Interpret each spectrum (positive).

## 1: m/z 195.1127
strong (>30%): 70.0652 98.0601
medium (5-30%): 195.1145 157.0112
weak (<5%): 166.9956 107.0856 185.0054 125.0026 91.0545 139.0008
The ion is C10H15N2O2+. (p = 1.00).
Peak assignments: 70.0652 = C4H8N+ | 98.0601 = C5H8NO+ | 195.1145 = C10H15N2O2+ (precursor)

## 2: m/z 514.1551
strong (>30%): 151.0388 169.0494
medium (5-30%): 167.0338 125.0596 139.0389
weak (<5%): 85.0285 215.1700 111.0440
C22H28NO13+; most likely C22H24O13 as [M+NH4]+. No structure assigned. Class: Tannins. (p = 0.99).
Ranked candidates for C22H24O13 [M+NH4]+: COc1cc(C(=O)Oc2cc(OC3OC(CO)C(O)C(O)C3O)cc(O)c2CC(=O)O)ccc1O (12%) | other (88%)
Peak assignments: 125.0596 = C7H9O2+ | 139.0389 = C7H7O3+ | 151.0388 = C8H7O3+ | 167.0338 = C8H7O4+ | 169.0494 = C8H9O4+

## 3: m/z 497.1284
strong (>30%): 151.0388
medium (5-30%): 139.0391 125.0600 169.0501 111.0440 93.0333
The ion is C22H25O13+. (p = 0.99).
Peak assignments: 93.0333 = C6H5O+ | 111.0440 = C6H7O2+ | 125.0600 = C7H9O2+ | 139.0391 = C7H7O3+ | 151.0388 = C8H7O3+ | 169.0501 = C8H9O4+

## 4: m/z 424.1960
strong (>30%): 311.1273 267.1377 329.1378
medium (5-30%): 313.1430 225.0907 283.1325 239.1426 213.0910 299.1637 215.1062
C21H30NO8+; most likely C21H26O8 as [M+NH4]+. No structure assigned. (p = 0.98).
Peak assignments: 213.0910 = C14H13O2+ | 215.1062 = C14H15O2+ | 225.0907 = C15H13O2+ | 239.1426 = C17H19O+ | 267.1377 = C18H19O2+ | 283.1325 = C18H19O3+ | 299.1637 = C19H23O3+ | 311.1273 = C19H19O4+ | 313.1430 = C19H21O4+ | 329.1378 = C19H21O5+

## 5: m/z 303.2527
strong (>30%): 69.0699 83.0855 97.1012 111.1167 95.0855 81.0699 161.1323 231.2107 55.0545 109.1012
C17H35O4+; most likely C17H34O4 as [M+H]+. No structure assigned. (p = 0.98).
Peak assignments: 55.0545 = C4H7+ | 69.0699 = C5H9+ | 81.0699 = C6H9+ | 83.0855 = C6H11+ | 95.0855 = C7H11+ | 97.1012 = C7H13+ | 109.1012 = C8H13+ | 111.1167 = C8H15+ | 161.1323 = C12H17+ | 231.2107 = C17H27+

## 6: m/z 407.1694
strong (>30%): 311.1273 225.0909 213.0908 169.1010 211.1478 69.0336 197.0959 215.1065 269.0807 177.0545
C21H27O8+; most likely C21H26O8 as [M+H]+. No structure assigned. (p = 0.92).
Ranked candidates for C21H26O8 [M+H]+: COC1C2=C(C(=O)C3(O)OCC(C)C3(O)C2=O)C23CCCC(C)(C)C2C1OC3=O (12%) | other (88%)
Peak assignments: 69.0336 = C4H5O+ | 169.1010 = C13H13+ | 177.0545 = C10H9O3+ | 197.0959 = C14H13O+ | 211.1478 = C16H19+ | 213.0908 = C14H13O2+ | 215.1065 = C14H15O2+ | 225.0909 = C15H13O2+ | 311.1273 = C19H19O4+

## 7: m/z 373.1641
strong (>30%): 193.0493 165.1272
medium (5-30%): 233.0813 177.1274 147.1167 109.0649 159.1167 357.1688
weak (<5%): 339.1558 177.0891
The ion is C21H25O6+. Class: Prenol lipids. (p = 0.91).
Peak assignments: 109.0649 = C7H9O+ | 147.1167 = C11H15+ | 159.1167 = C12H15+ | 165.1272 = C11H17O+ | 177.1274 = C12H17O+ | 193.0493 = C10H9O4+ | 233.0813 = C13H13O4+

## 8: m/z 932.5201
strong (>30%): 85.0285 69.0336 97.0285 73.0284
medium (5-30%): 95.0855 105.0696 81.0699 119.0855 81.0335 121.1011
C46H78NO18+; most likely C46H74O18 as [M+NH4]+. No structure assigned. Class: Prenol lipids. (p = 0.98).
Peak assignments: 69.0336 = C4H5O+ | 73.0284 = C3H5O2+ | 81.0335 = C5H5O+ | 81.0699 = C6H9+ | 85.0285 = C4H5O2+ | 95.0855 = C7H11+ | 97.0285 = C5H5O2+ | 105.0696 = C8H9+ | 119.0855 = C9H11+ | 121.1011 = C9H13+

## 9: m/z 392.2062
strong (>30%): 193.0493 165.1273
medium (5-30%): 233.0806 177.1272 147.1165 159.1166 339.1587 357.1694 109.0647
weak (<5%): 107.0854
C21H30NO6+; most likely C21H26O6 as [M+NH4]+. No structure assigned. (p = 0.99).
Ranked candidates for C21H26O6 [M+NH4]+: CC(=CCc1c(O)c(C)c2c(c1O)C(=O)OC2)CCC=C(C)CCC(=O)O (47%) | other (53%)
Peak assignments: 107.0854 = C8H11+ | 109.0647 = C7H9O+ | 147.1165 = C11H15+ | 159.1166 = C12H15+ | 165.1273 = C11H17O+ | 177.1272 = C12H17O+ | 193.0493 = C10H9O4+ | 233.0806 = C13H13O4+ | 339.1587 = C21H23O4+ | 357.1694 = C21H25O5+
